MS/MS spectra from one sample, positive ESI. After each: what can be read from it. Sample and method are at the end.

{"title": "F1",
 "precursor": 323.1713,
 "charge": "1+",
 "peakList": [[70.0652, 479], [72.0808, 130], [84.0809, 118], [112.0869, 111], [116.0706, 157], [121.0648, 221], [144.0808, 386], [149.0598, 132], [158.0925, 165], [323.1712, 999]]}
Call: Ion C15H23N4O4+, likely [M+H]+ of C15H22N4O4; structure open. (p = 0.89). Observed at 2.1 min.
Possible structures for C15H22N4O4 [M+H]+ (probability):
  N=C(N)NCCCC(NC(=O)CCc1cccc(O)c1)C(=O)O (in silico) (0.14)
  N=C(N)NCCCC(NC(=O)CCc1ccccc1O)C(=O)O (in silico) (0.05)
  something else (0.81)
Peak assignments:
  70.0652 C4H8N+
  72.0808 C4H10N+
  84.0809 C5H10N+
  112.0869 C5H10N3+
  116.0706 C5H10NO2+
  121.0648 C8H9O+
  144.0808 C10H10N+ loss of C5H13N3O4
  149.0598 C9H9O2+ loss of C6H14N4O2
  158.0925 C6H12N3O2+ loss of C9H11NO2
  323.1712 C15H23N4O4+ (precursor)

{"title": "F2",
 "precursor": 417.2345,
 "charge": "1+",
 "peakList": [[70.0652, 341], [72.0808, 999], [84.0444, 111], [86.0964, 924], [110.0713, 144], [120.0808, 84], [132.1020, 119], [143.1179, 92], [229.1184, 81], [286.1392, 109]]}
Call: Ion C18H33N4O7+, likely [M+H]+ of C18H32N4O7; structure open. (p = 0.99). Observed at 2.4 min.
Peak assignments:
  70.0652 C4H8N+
  72.0808 C4H10N+
  84.0444 C4H6NO+
  86.0964 C5H12N+
  110.0713 C5H8N3+
  120.0808 C8H10N+
  132.1020 C6H14NO2+
  143.1179 C7H15N2O+
  229.1184 C10H17N2O4+ loss of C8H16N2O3
  286.1392 C12H20N3O5+ loss of C6H13NO2

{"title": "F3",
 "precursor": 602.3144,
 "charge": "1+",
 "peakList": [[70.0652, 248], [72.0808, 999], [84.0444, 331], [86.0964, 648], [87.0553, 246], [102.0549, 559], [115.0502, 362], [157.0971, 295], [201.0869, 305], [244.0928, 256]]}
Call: Ion C25H44N7O10+, likely [M+H]+ of C25H43N7O10; structure open. Class: Polypeptides. (p = 0.98). Observed at 2.4 min.
Peak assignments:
  70.0652 C4H8N+
  72.0808 C4H10N+
  84.0444 C4H6NO+
  86.0964 C5H12N+
  87.0553 C3H7N2O+
  102.0549 C4H8NO2+
  115.0502 C4H7N2O2+
  157.0971 C7H13N2O2+
  201.0869 C8H13N2O4+
  244.0928 C9H14N3O5+

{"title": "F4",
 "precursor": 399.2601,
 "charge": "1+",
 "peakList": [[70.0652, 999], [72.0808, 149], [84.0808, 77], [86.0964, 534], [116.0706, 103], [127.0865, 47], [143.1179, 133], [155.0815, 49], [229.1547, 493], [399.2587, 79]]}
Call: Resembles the [M+H]+ spectrum of diprotin A (CCC(C)C(N)C(=O)N1CCCC1C(=O)NC(C(=O)O)C(C)CC, m/z 342.2387); the precursor differs by +C2H3NO. Ion C19H35N4O5+, neutral C19H34N4O5. Treat the relationship as a lead only. Observed at 2.5 min.
Peak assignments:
  70.0652 C4H8N+
  86.0964 C5H12N+
  116.0706 C5H10NO2+
  127.0865 C6H11N2O+
  143.1179 C7H15N2O+
  155.0815 C7H11N2O2+
  229.1547 C11H21N2O3+ loss of C8H14N2O2
  399.2587 C19H35N4O5+ (precursor)

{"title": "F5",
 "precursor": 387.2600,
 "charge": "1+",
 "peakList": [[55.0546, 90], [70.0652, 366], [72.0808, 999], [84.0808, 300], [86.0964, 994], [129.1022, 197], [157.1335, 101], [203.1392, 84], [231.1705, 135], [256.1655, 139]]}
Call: Ion C18H35N4O5+, likely [M+H]+ of C18H34N4O5; structure open. (p = 0.97). Observed at 2.5 min.
Possible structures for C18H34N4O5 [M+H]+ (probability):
  CCC(C)C(NC(=O)C(NC(=O)C(NC(=O)CN)C(C)C)C(C)C)C(=O)O (in silico) (0.08)
  CC(C)CC(NC(=O)C(NC(=O)C(NC(=O)CN)C(C)C)C(C)C)C(=O)O (in silico) (0.03)
  something else (0.89)
Peak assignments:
  55.0546 C4H7+
  70.0652 C4H8N+
  72.0808 C4H10N+
  84.0808 C5H10N+
  86.0964 C5H12N+
  129.1022 C6H13N2O+
  157.1335 C8H17N2O+
  203.1392 C9H19N2O3+ loss of C9H16N2O2
  231.1705 C11H23N2O3+ loss of C7H12N2O2
  256.1655 C12H22N3O3+ loss of C6H13NO2

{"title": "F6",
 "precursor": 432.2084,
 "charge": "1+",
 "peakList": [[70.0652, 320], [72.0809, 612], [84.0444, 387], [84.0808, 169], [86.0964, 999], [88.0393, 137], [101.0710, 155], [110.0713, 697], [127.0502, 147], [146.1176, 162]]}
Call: Ion C17H30N5O8+, likely [M+H]+ of C17H29N5O8; structure open. (p = 0.91). Observed at 1.6 min.
Peak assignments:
  70.0652 C4H8N+
  72.0809 C4H10N+
  84.0444 C4H6NO+
  84.0808 C5H10N+
  86.0964 C5H12N+
  88.0393 C3H6NO2+
  101.0710 C4H9N2O+
  110.0713 C5H8N3+
  127.0502 C5H7N2O2+
  146.1176 C7H16NO2+

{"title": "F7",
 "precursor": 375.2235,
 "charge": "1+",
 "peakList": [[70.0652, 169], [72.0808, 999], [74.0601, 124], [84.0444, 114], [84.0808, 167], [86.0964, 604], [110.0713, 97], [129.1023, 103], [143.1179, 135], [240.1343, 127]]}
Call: Composition C16H31N4O6+; not identified further. (p = 0.90). Observed at 2.3 min.
Peak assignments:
  70.0652 C4H8N+
  72.0808 C4H10N+
  74.0601 C3H8NO+
  84.0444 C4H6NO+
  84.0808 C5H10N+
  86.0964 C5H12N+
  110.0713 C5H8N3+
  129.1023 C6H13N2O+
  143.1179 C7H15N2O+
  240.1343 C11H18N3O3+ loss of C5H13NO3

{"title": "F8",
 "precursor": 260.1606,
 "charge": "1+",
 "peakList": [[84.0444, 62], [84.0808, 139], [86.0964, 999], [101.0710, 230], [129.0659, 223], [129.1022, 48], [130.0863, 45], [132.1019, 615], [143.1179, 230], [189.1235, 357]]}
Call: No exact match. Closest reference: Gly-Ile, CCC(C)C(NC(=O)CN)C(=O)O ([M+H]+ 189.1234), shifted by +71.0371 (+C3H5NO). That gives C11H21N3O4 ([M+H]+). Reads as an alanine-size residue added. The link is tentative. Observed at 1.4 min.
Peak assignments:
  84.0444 C4H6NO+ loss of C7H16N2O3
  84.0808 C5H10N+ loss of C6H12N2O4
  86.0964 C5H12N+ loss of C6H10N2O4
  129.1022 C6H13N2O+ loss of C5H9NO3
  130.0863 C6H12NO2+ loss of C5H10N2O2
  132.1019 C6H14NO2+ loss of C5H8N2O2
  143.1179 C7H15N2O+ loss of C4H7NO3
  189.1235 C8H17N2O3+ loss of C3H5NO

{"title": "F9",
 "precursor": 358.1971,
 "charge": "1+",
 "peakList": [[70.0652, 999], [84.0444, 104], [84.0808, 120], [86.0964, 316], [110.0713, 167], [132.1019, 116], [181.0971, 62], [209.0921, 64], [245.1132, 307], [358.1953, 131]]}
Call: Ion C16H28N3O6+, likely [M+H]+ of C16H27N3O6; structure open. Class: Carboxylic acids and derivatives. (p = 0.94). Observed at 2.2 min.
Possible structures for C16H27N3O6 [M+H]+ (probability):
  Pro-Glu-Ile, CCC(C)C(NC(=O)C(CCC(=O)O)NC(=O)C1CCCN1)C(=O)O (0.12)
  Glu-Ile-Pro, CCC(C)C(NC(=O)C(N)CCC(=O)O)C(=O)N1CCCC1C(=O)O (0.03)
  something else (0.85)
Peak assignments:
  70.0652 C4H8N+
  84.0444 C4H6NO+
  84.0808 C5H10N+
  86.0964 C5H12N+
  110.0713 C5H8N3+
  132.1019 C6H14NO2+
  181.0971 C9H13N2O2+ loss of C7H15NO4
  209.0921 C10H13N2O3+ loss of C6H15NO3
  245.1132 C10H17N2O5+ loss of C6H11NO
  358.1953 C16H28N3O6+ (precursor)

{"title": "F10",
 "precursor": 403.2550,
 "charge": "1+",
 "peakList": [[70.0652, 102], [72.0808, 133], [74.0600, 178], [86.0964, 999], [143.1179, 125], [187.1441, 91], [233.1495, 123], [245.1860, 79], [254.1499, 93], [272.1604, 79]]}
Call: Ion C18H35N4O6+, likely [M+H]+ of C18H34N4O6; structure open. (p = 0.91). Observed at 2.4 min.
Peak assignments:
  70.0652 C4H8N+
  72.0808 C4H10N+
  74.0600 C3H8NO+
  86.0964 C5H12N+
  143.1179 C7H15N2O+
  187.1441 C9H19N2O2+
  233.1495 C10H21N2O4+ loss of C8H14N2O2
  245.1860 C12H25N2O3+ loss of C6H10N2O3
  254.1499 C12H20N3O3+ loss of C6H15NO3
  272.1604 C12H22N3O4+ loss of C6H13NO2

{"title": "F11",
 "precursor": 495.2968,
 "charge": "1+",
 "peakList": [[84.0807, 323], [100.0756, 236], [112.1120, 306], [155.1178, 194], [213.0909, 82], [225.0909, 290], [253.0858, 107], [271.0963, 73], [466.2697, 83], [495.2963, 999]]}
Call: Ion C28H39N4O4+, likely [M+H]+ of C28H38N4O4; structure open. (p = 0.97). Observed at 2.4 min.
Possible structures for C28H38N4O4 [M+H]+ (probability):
  O=C1CC2NCCCNCCCCN(CCCN1)C(=O)CCc1ccc(O)c(c1)Oc1ccc2cc1 (in silico) (0.17)
  O=C1CC2NCCCNCCCCN(CCCN1)C(=O)C(Cc1ccc(O)cc1)c1cc2ccc1O (in silico) (0.03)
  something else (0.80)
Peak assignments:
  84.0807 C5H10N+
  100.0756 C5H10NO+
  112.1120 C7H14N+
  155.1178 C8H15N2O+
  213.0909 C14H13O2+
  225.0909 C15H13O2+
  253.0858 C16H13O3+
  271.0963 C16H15O4+
  466.2697 C27H36N3O4+ loss of CH3N
  495.2963 C28H39N4O4+ (precursor)

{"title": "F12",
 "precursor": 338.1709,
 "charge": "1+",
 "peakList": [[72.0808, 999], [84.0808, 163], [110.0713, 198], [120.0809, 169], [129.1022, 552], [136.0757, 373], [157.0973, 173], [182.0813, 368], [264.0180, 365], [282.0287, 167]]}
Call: Ion C16H24N3O5+, likely [M+H]+ of C16H23N3O5; structure open. (p = 0.99). Observed at 2.2 min.
Possible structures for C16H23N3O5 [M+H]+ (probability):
  Val-Gly-Tyr, CC(C)C(N)C(=O)NCC(=O)NC(Cc1ccc(O)cc1)C(=O)O (0.47)
  Gly-Val-Tyr, CC(C)C(NC(=O)CN)C(=O)NC(Cc1ccc(O)cc1)C(=O)O (0.07)
  something else (0.46)
Peak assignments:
  72.0808 C4H10N+
  84.0808 C5H10N+
  110.0713 C5H8N3+
  120.0809 C8H10N+
  129.1022 C6H13N2O+
  136.0757 C8H10NO+
  157.0973 C7H13N2O2+ loss of C9H11NO3
  182.0813 C9H12NO3+ loss of C7H12N2O2

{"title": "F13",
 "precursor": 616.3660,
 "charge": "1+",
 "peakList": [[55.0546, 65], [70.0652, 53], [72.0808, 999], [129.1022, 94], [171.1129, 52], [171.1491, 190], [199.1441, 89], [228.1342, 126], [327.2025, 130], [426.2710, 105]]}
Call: Ion C27H50N7O9+, likely [M+H]+ of C27H49N7O9; structure open. (p = 0.97). Observed at 2.4 min.
Possible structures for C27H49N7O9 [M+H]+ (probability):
  CC(NC(=O)C(NC(=O)CNC(=O)C(C)NC(=O)C(NC(=O)C(N)C(C)C)C(C)C)C(C)C)C(=O)NC(C(=O)O)C(C)O (in silico) (0.11)
  something else (0.89)
Peak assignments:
  55.0546 C4H7+
  70.0652 C4H8N+
  72.0808 C4H10N+
  129.1022 C6H13N2O+
  171.1129 C8H15N2O2+
  171.1491 C9H19N2O+
  199.1441 C10H19N2O2+
  228.1342 C10H18N3O3+

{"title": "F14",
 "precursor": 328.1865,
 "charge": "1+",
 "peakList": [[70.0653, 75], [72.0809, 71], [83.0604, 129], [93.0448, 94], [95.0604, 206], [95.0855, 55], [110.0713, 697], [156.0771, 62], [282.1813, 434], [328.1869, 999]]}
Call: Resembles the [M+H]+ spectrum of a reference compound (CCCCCCCCC(=O)NC(Cc1c[nH]cn1)C(=O)O, m/z 296.1969); the precursor differs by +O2. So [M+H]+ of C15H25N3O5. Probably two more oxygens; the site is not known. The scaffold is a hypothesis. Observed at 2.0 min.
Peak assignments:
  70.0653 C4H8N+
  72.0809 C4H10N+
  83.0604 C4H7N2+
  93.0448 C5H5N2+
  95.0604 C5H7N2+
  110.0713 C5H8N3+
  156.0771 C6H10N3O2+ loss of C9H16O3
  282.1813 C14H24N3O3+ loss of CH2O2
  328.1869 C15H26N3O5+ (precursor)

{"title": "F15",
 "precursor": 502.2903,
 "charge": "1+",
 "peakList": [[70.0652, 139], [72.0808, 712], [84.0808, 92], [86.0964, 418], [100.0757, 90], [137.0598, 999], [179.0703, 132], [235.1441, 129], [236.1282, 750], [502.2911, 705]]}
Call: Ion C27H40N3O6+, likely [M+H]+ of C27H39N3O6; structure open. (p = 0.96). Observed at 2.5 min.
Possible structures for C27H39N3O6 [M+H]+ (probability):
  COc1cc(CCC(=O)NCCCCNCCCNC(=O)CCc2ccc(O)c(OC)c2)ccc1O (in silico) (0.07)
  COc1cc(CCC(=O)NCCCN(CCCCN)C(=O)CCc2ccc(O)c(OC)c2)ccc1O (in silico) (0.03)
  something else (0.90)
Peak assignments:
  70.0652 C4H8N+
  72.0808 C4H10N+
  84.0808 C5H10N+
  86.0964 C5H12N+
  100.0757 C5H10NO+
  137.0598 C8H9O2+
  179.0703 C10H11O3+
  235.1441 C13H19N2O2+
  236.1282 C13H18NO3+
  502.2911 C27H40N3O6+ (precursor)

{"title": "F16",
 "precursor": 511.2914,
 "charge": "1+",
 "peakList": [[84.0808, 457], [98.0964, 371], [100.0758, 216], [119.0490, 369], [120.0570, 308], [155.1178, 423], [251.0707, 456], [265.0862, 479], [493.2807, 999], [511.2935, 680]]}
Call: Ion C28H39N4O5+, likely [M+H]+ of C28H38N4O5; structure open. (p = 0.92). Observed at 1.5 min.
Peak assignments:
  84.0808 C5H10N+
  98.0964 C6H12N+
  100.0758 C5H10NO+
  119.0490 C8H7O+
  120.0570 C8H8O+•
  155.1178 C8H15N2O+
  251.0707 C16H11O3+
  265.0862 C17H13O3+
  493.2807 C28H37N4O4+ loss of H2O
  511.2935 C28H39N4O5+ (precursor)

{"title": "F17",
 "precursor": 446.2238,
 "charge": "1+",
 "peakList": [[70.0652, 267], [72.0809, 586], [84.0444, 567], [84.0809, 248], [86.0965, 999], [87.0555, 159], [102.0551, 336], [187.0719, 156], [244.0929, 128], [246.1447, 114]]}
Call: Ion C18H32N5O8+, likely [M+H]+ of C18H31N5O8; structure open. (p = 0.92). Observed at 1.4 min.
Peak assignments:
  70.0652 C4H8N+
  72.0809 C4H10N+
  84.0444 C4H6NO+
  84.0809 C5H10N+
  86.0965 C5H12N+
  87.0555 C3H7N2O+
  102.0551 C4H8NO2+
  187.0719 C7H11N2O4+
  244.0929 C9H14N3O5+
  246.1447 C10H20N3O4+

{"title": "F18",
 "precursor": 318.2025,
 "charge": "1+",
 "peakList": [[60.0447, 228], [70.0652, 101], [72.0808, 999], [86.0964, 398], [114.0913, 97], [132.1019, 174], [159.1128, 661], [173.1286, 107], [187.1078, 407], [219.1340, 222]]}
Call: Ion C14H28N3O5+, likely [M+H]+ of C14H27N3O5; structure open. (p = 0.98). Observed at 2.4 min.
Possible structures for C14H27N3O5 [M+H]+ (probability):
  Val-Ser-Leu, CC(C)CC(NC(=O)C(CO)NC(=O)C(N)C(C)C)C(=O)O (0.30)
  Val-Ser-Ile, CCC(C)C(NC(=O)C(CO)NC(=O)C(N)C(C)C)C(=O)O (0.09)
  something else (0.61)
Peak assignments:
  60.0447 C2H6NO+
  70.0652 C4H8N+
  72.0808 C4H10N+
  86.0964 C5H12N+
  114.0913 C6H12NO+
  132.1019 C6H14NO2+ loss of C8H14N2O3
  159.1128 C7H15N2O2+ loss of C7H13NO3
  173.1286 C8H17N2O2+ loss of C6H11NO3
  187.1078 C8H15N2O3+ loss of C6H13NO2
  219.1340 C9H19N2O4+ loss of C5H9NO

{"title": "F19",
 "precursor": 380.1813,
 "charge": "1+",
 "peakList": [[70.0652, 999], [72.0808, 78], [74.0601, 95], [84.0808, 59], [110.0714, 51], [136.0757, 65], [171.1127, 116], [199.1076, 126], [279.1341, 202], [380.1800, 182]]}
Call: Ion C18H26N3O6+, likely [M+H]+ of C18H25N3O6; structure open. (p = 0.98). Observed at 1.8 min.
Possible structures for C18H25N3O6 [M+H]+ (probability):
  Tyr-Pro-Thr, CC(O)C(NC(=O)C1CCCN1C(=O)C(N)Cc1ccc(O)cc1)C(=O)O (0.49)
  Thr-Pro-Tyr, CC(O)C(N)C(=O)N1CCCC1C(=O)NC(Cc1ccc(O)cc1)C(=O)O (0.04)
  something else (0.47)
Peak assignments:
  70.0652 C4H8N+
  72.0808 C4H10N+
  74.0601 C3H8NO+
  84.0808 C5H10N+
  110.0714 C5H8N3+
  136.0757 C8H10NO+
  171.1127 C8H15N2O2+
  199.1076 C9H15N2O3+ loss of C9H11NO3
  279.1341 C14H19N2O4+ loss of C4H7NO2
  380.1800 C18H26N3O6+ (precursor)

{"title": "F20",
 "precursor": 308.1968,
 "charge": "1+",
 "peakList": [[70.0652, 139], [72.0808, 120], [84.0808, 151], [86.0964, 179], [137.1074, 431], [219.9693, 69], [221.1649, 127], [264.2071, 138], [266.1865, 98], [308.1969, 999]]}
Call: Composition C16H26N3O3+; not identified further. (p = 0.99). Observed at 2.2 min.
Peak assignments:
  70.0652 C4H8N+
  72.0808 C4H10N+
  84.0808 C5H10N+
  86.0964 C5H12N+
  137.1074 C8H13N2+ loss of C8H13NO3
  221.1649 C13H21N2O+ loss of C3H5NO2
  264.2071 C15H26N3O+ loss of CO2
  266.1865 C14H24N3O2+ loss of C2H2O
  308.1969 C16H26N3O3+ (precursor)

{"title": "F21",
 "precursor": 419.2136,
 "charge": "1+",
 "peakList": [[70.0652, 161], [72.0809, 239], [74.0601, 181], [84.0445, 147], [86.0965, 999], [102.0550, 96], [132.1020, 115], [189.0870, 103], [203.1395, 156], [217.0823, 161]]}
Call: Ion C17H31N4O8+, likely [M+H]+ of C17H30N4O8; structure open. (p = 0.92). Observed at 1.5 min.
Peak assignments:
  70.0652 C4H8N+
  72.0809 C4H10N+
  74.0601 C3H8NO+
  84.0445 C4H6NO+
  86.0965 C5H12N+
  102.0550 C4H8NO2+
  132.1020 C6H14NO2+
  189.0870 C7H13N2O4+
  203.1395 C9H19N2O3+
  217.0823 C8H13N2O5+

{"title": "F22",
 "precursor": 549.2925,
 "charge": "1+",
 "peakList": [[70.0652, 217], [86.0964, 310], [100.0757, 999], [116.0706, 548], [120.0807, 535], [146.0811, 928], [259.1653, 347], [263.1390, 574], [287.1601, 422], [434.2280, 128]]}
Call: Ion C27H41N4O8+, likely [M+H]+ of C27H40N4O8; structure open. (p = 0.98). Observed at 2.5 min.
Peak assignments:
  70.0652 C4H8N+
  86.0964 C5H12N+
  100.0757 C5H10NO+
  116.0706 C5H10NO2+
  120.0807 C8H10N+
  146.0811 C6H12NO3+
  259.1653 C12H23N2O4+
  263.1390 C14H19N2O3+
  287.1601 C13H23N2O5+
  434.2280 C22H32N3O6+ loss of C5H9NO2

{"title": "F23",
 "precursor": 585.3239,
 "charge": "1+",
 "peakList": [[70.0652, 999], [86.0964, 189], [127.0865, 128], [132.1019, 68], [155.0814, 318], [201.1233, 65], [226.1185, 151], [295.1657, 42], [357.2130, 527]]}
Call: Ion C26H45N6O9+, likely [M+H]+ of C26H44N6O9; structure open. (p = 0.90). Observed at 2.5 min.
Peak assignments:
  70.0652 C4H8N+
  86.0964 C5H12N+
  127.0865 C6H11N2O+
  132.1019 C6H14NO2+
  155.0814 C7H11N2O2+
  201.1233 C9H17N2O3+
  226.1185 C10H16N3O3+

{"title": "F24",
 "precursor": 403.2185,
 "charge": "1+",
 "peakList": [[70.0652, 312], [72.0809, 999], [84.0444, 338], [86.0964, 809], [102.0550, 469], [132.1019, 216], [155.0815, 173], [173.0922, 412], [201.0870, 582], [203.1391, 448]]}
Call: Ion C17H31N4O7+, likely [M+H]+ of C17H30N4O7; structure open. (p = 0.95). Observed at 2.2 min.
Peak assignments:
  70.0652 C4H8N+
  72.0809 C4H10N+
  84.0444 C4H6NO+
  86.0964 C5H12N+
  102.0550 C4H8NO2+
  132.1019 C6H14NO2+
  155.0815 C7H11N2O2+
  173.0922 C7H13N2O3+
  201.0870 C8H13N2O4+
  203.1391 C9H19N2O3+

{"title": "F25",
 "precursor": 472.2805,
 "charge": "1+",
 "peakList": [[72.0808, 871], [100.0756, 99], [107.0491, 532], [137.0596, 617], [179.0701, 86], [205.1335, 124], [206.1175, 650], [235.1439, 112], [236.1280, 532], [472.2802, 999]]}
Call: Ion C26H38N3O5+, likely [M+H]+ of C26H37N3O5; structure open. (p = 0.94). Observed at 2.4 min.
Possible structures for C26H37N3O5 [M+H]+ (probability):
  COc1cc(CCC(=O)NCCCN(CCCCN)C(=O)CCc2ccc(O)cc2)ccc1O (in silico) (0.12)
  COc1cc(CCC(=O)N(CCCCN)CCCNC(=O)CCc2ccc(O)cc2)ccc1O (in silico) (0.05)
  something else (0.83)
Peak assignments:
  72.0808 C4H10N+
  100.0756 C5H10NO+
  107.0491 C7H7O+
  137.0596 C8H9O2+
  179.0701 C10H11O3+
  205.1335 C12H17N2O+
  206.1175 C12H16NO2+
  235.1439 C13H19N2O2+
  236.1280 C13H18NO3+
  472.2802 C26H38N3O5+ (precursor)

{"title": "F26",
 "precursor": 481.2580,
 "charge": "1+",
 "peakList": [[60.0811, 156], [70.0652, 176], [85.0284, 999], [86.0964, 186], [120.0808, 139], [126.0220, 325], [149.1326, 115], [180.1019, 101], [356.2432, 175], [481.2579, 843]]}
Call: Ion C21H41N2O8S+, likely [M+H]+ of C21H40N2O8S; structure open. (p = 0.95). Observed at 2.5 min.
Possible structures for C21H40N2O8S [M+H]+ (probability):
  C[N+](C)(C)CC(CC(=O)[O-])OC(=O)CCCCCCCCCCC(=O)NCCS(=O)(=O)O (in silico) (0.22)
  something else (0.78)
Peak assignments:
  60.0811 C3H10N+
  70.0652 C4H8N+
  85.0284 C4H5O2+
  86.0964 C5H12N+
  120.0808 C8H10N+
  126.0220 C2H8NO3S+
  149.1326 C11H17+
  180.1019 C10H14NO2+
  356.2432 C19H34NO5+ loss of C2H7NO3S
  481.2579 C21H41N2O8S+ (precursor)

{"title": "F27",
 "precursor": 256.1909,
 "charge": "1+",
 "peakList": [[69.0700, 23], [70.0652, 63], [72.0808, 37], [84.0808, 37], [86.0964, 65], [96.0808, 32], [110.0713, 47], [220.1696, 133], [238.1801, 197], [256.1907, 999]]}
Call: Composition C14H26NO3+; not identified further. (p = 0.98). Observed at 2.4 min.
Peak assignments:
  69.0700 C5H9+ loss of C9H17NO3
  70.0652 C4H8N+ loss of C10H18O3
  72.0808 C4H10N+ loss of C10H16O3
  84.0808 C5H10N+ loss of C9H16O3
  86.0964 C5H12N+ loss of C9H14O3
  96.0808 C6H10N+ loss of C8H16O3
  220.1696 C14H22NO+ loss of 2 H2O
  238.1801 C14H24NO2+ loss of H2O
  256.1907 C14H26NO3+ (precursor)

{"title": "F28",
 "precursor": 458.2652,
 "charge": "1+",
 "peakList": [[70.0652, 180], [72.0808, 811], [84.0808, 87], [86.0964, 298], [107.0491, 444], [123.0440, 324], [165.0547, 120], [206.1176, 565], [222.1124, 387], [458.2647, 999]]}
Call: Ion C25H36N3O5+, likely [M+H]+ of C25H35N3O5; structure open. (p = 0.95). Observed at 2.4 min.
Peak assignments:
  70.0652 C4H8N+
  72.0808 C4H10N+
  84.0808 C5H10N+
  86.0964 C5H12N+
  107.0491 C7H7O+
  123.0440 C7H7O2+
  165.0547 C9H9O3+
  206.1176 C12H16NO2+
  222.1124 C12H16NO3+
  458.2647 C25H36N3O5+ (precursor)

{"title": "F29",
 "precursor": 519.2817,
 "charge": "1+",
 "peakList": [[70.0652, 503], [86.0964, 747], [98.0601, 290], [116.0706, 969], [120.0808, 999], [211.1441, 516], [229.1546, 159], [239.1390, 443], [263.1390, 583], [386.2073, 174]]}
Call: Ion C26H39N4O7+, likely [M+H]+ of C26H38N4O7; structure open. (p = 0.97). Observed at 2.5 min.
Peak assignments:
  70.0652 C4H8N+
  86.0964 C5H12N+
  98.0601 C5H8NO+
  116.0706 C5H10NO2+
  120.0808 C8H10N+
  211.1441 C11H19N2O2+
  229.1546 C11H21N2O3+
  239.1390 C12H19N2O3+
  263.1390 C14H19N2O3+
  386.2073 C21H28N3O4+ loss of C5H11NO3

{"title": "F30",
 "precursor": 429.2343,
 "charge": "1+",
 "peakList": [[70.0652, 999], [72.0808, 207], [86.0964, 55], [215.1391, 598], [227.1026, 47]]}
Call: Ion C19H33N4O7+, likely [M+H]+ of C19H32N4O7; structure open. (p = 0.99). Observed at 2.3 min.
Possible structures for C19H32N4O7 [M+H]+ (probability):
  CC(C)C(N)C(=O)NC(CC(=O)O)C(=O)N1CCCC1C(=O)NC(C(=O)O)C(C)C (in silico) (0.22)
  something else (0.78)
Peak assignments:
  70.0652 C4H8N+
  72.0808 C4H10N+
  86.0964 C5H12N+
  215.1391 C10H19N2O3+
  227.1026 C10H15N2O4+

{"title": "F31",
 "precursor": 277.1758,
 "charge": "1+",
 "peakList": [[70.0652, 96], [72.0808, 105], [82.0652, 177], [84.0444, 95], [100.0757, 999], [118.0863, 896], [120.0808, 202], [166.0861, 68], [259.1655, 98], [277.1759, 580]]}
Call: Ion C12H25N2O5+, likely [M+H]+ of C12H24N2O5; structure open. (p = 0.97). Observed at 1.4 min.
Peak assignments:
  70.0652 C4H8N+
  72.0808 C4H10N+
  82.0652 C5H8N+ loss of C7H17NO5
  84.0444 C4H6NO+ loss of C8H19NO4
  100.0757 C5H10NO+ loss of C7H15NO4
  118.0863 C5H12NO2+ loss of C7H13NO3
  120.0808 C8H10N+ loss of C4H15NO5
  166.0861 C9H12NO2+ loss of C3H13NO3
  259.1655 C12H23N2O4+ loss of H2O
  277.1759 C12H25N2O5+ (precursor)

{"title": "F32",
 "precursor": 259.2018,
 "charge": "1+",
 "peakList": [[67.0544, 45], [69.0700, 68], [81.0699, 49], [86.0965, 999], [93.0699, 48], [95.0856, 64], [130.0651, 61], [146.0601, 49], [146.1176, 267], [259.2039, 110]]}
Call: Ion C13H27N2O3+, likely [M+H]+ of C13H26N2O3; structure open. (p = 0.94). Observed at 2.5 min.
Peak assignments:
  67.0544 C5H7+ loss of C8H20N2O3
  69.0700 C5H9+ loss of C8H18N2O3
  81.0699 C6H9+ loss of C7H18N2O3
  86.0965 C5H12N+ loss of C8H15NO3
  93.0699 C7H9+ loss of C6H18N2O3
  95.0856 C7H11+ loss of C6H16N2O3
  130.0651 C9H8N+ loss of C4H19NO3
  146.1176 C7H16NO2+ loss of C6H11NO
  259.2039 C13H27N2O3+ (precursor)

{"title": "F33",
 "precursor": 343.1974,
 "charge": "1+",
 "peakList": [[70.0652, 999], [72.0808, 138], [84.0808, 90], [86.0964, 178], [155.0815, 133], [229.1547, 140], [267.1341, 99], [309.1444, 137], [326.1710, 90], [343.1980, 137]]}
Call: Ion C15H27N4O5+, likely [M+H]+ of C15H26N4O5; structure open. Class: Carboxylic acids and derivatives. (p = 0.98). Observed at 2.3 min.
Possible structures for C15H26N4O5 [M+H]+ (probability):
  Asn-Ile-Pro, CCC(C)C(NC(=O)C(N)CC(N)=O)C(=O)N1CCCC1C(=O)O (0.12)
  Asn-Leu-Pro, CC(C)CC(NC(=O)C(N)CC(N)=O)C(=O)N1CCCC1C(=O)O (0.05)
  something else (0.83)
Peak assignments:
  70.0652 C4H8N+
  72.0808 C4H10N+
  84.0808 C5H10N+
  86.0964 C5H12N+
  155.0815 C7H11N2O2+ loss of C8H16N2O3
  229.1547 C11H21N2O3+ loss of C4H6N2O2
  267.1341 C13H19N2O4+ loss of C2H8N2O
  326.1710 C15H24N3O5+ loss of NH3
  343.1980 C15H27N4O5+ (precursor)

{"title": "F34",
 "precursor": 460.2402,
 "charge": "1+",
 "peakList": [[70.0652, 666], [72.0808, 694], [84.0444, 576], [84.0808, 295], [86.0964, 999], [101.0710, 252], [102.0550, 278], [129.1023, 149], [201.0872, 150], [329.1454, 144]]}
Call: Ion C19H34N5O8+, likely [M+H]+ of C19H33N5O8; structure open. (p = 0.93). Observed at 2.2 min.
Peak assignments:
  70.0652 C4H8N+
  72.0808 C4H10N+
  84.0444 C4H6NO+
  84.0808 C5H10N+
  86.0964 C5H12N+
  101.0710 C4H9N2O+
  102.0550 C4H8NO2+
  129.1023 C6H13N2O+
  201.0872 C8H13N2O4+
  329.1454 C13H21N4O6+ loss of C6H13NO2

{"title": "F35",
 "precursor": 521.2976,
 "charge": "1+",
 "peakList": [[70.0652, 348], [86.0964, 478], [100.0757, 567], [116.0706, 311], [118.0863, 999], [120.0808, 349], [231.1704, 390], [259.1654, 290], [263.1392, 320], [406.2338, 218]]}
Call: Ion C26H41N4O7+, likely [M+H]+ of C26H40N4O7; structure open. Class: Carboxylic acids and derivatives. (p = 0.97). Observed at 2.5 min.
Peak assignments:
  70.0652 C4H8N+
  86.0964 C5H12N+
  100.0757 C5H10NO+
  116.0706 C5H10NO2+
  118.0863 C5H12NO2+
  120.0808 C8H10N+
  231.1704 C11H23N2O3+
  259.1654 C12H23N2O4+
  263.1392 C14H19N2O3+
  406.2338 C21H32N3O5+ loss of C5H9NO2

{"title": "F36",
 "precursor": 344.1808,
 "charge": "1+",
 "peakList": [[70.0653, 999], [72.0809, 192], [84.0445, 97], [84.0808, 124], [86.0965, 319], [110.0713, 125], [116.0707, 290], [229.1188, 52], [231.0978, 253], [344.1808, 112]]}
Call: Ion C15H26N3O6+, likely [M+H]+ of C15H25N3O6; structure open. Class: Polypeptides. (p = 0.98). Observed at 1.6 min.
Possible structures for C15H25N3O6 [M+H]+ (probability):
  Ile-Asp-Pro, CCC(C)C(N)C(=O)NC(CC(=O)O)C(=O)N1CCCC1C(=O)O (0.49)
  Leu-Asp-Pro, CC(C)CC(N)C(=O)NC(CC(=O)O)C(=O)N1CCCC1C(=O)O (0.11)
  something else (0.40)
Peak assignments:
  70.0653 C4H8N+
  72.0809 C4H10N+
  84.0445 C4H6NO+
  84.0808 C5H10N+
  86.0965 C5H12N+
  110.0713 C5H8N3+
  116.0707 C5H10NO2+
  229.1188 C10H17N2O4+ loss of C5H9NO2
  231.0978 C9H15N2O5+ loss of C6H11NO
  344.1808 C15H26N3O6+ (precursor)

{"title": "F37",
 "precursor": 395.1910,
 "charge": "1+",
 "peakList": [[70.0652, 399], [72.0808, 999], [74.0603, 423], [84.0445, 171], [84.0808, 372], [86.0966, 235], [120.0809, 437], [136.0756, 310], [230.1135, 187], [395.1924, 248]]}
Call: Ion C18H27N4O6+, likely [M+H]+ of C18H26N4O6; structure open. (p = 0.93). Observed at 2.1 min.
Peak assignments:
  70.0652 C4H8N+
  72.0808 C4H10N+
  74.0603 C3H8NO+
  84.0445 C4H6NO+
  84.0808 C5H10N+
  86.0966 C5H12N+
  120.0809 C8H10N+
  136.0756 C8H10NO+
  230.1135 C9H16N3O4+ loss of C9H11NO2
  395.1924 C18H27N4O6+ (precursor)

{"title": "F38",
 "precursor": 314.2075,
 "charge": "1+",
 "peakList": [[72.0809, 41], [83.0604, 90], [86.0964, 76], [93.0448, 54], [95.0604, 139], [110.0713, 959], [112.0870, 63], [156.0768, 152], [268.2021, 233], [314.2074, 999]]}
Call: Level 3: related to the [M+H]+ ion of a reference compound, CCCCCCCCC(=O)NC(Cc1c[nH]cn1)C(=O)O, with +H2O (+18.0106 Da). That gives C15H28N3O4+. Likely change: water added: a hydrated form, or a less dehydrated ion of the same compound. The link is tentative. Observed at 1.7 min.
Peak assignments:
  72.0809 C4H10N+
  83.0604 C4H7N2+
  86.0964 C5H12N+
  93.0448 C5H5N2+
  95.0604 C5H7N2+
  110.0713 C5H8N3+
  112.0870 C5H10N3+
  156.0768 C6H10N3O2+ loss of C9H18O2
  268.2021 C14H26N3O2+ loss of CH2O2
  314.2074 C15H28N3O4+ (precursor)

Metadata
Sample origin: Mus musculus
MS platform: Q Exactive
Material: colon contents
Treatment: Trypanosoma cruzi infection
Method: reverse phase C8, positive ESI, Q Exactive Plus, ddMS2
Time: 89 days post infection
Dataset: Mice GIMap Large-Intestine Positive
